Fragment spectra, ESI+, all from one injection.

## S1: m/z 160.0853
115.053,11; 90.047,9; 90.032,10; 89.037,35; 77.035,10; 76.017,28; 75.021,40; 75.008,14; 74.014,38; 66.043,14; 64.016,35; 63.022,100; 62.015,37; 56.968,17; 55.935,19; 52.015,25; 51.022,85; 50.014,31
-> Ion C9H10N3+, likely [M+H]+ of C9H9N3; structure open. Confidence 0.95. Eluted at 0.8 min.
Peaks:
- m/z 51.022 C4H3+
- m/z 63.022 C5H3+
- m/z 89.037 C7H5+
- m/z 90.032 C6H4N+

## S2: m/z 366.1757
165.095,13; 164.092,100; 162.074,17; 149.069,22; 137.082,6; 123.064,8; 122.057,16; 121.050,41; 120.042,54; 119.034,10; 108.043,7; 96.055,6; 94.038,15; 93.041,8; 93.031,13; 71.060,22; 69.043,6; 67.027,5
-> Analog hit: N6,N6-Dimethyladenosine | CN(C)c1ncnc2c1ncn2C1OC(CO)C(O)C1O | [M+H]+ | delta +70.0419 | +C4H6O. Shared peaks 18, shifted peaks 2. Ion C16H24N5O5+, neutral C16H23N5O5. The formula is firmer than the structure. Eluted at 1.3 min.
Peaks:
- m/z 67.027 C3H3N2+
- m/z 69.043 C3H5N2+
- m/z 71.060 C3H7N2+
- m/z 94.038 C4H4N3+
- m/z 96.055 C4H6N3+
- m/z 123.064 C4H11O4+
- m/z 149.069 C8H9N2O+

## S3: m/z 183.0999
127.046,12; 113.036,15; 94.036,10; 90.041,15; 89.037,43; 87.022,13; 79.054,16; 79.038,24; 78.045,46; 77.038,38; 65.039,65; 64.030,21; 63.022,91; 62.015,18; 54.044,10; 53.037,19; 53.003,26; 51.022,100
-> Ion C10H15O3+, likely [M+H]+ of C10H14O3; structure open. Confidence 0.94. Eluted at 1.6 min.
Peaks:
- m/z 51.022 C4H3+
- m/z 53.003 C3HO+
- m/z 53.037 C4H5+
- m/z 63.022 C5H3+
- m/z 65.039 C5H5+
- m/z 77.038 C6H5+
- m/z 79.038 C2H7O3+
- m/z 79.054 C6H7+
- m/z 89.037 C7H5+

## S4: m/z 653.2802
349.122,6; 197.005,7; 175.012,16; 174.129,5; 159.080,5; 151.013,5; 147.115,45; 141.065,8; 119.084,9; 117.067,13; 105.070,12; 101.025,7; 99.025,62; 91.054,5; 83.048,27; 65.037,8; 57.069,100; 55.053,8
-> Formula C36H39F3N2O6 ([M+H]+), rings plus double bonds: 17. No structure assigned. Eluted at 3.0 min.
Peaks:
- m/z 55.053 C4H7+
- m/z 57.069 C4H9+
- m/z 65.037 C5H5+
- m/z 83.048 C5H7O+
- m/z 117.067 C4H9N2O2+
- m/z 119.084 C9H11+
- m/z 147.115 C11H15+

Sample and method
Organism or sample type: Antarctic bacteria
MS platform: Agilent QTOF
Study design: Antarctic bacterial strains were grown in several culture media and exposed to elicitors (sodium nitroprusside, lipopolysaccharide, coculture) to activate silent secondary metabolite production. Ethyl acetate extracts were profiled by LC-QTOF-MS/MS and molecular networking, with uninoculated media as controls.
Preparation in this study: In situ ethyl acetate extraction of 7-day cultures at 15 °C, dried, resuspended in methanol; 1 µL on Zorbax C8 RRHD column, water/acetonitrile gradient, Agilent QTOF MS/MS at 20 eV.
Sample: medium: CGA
Project: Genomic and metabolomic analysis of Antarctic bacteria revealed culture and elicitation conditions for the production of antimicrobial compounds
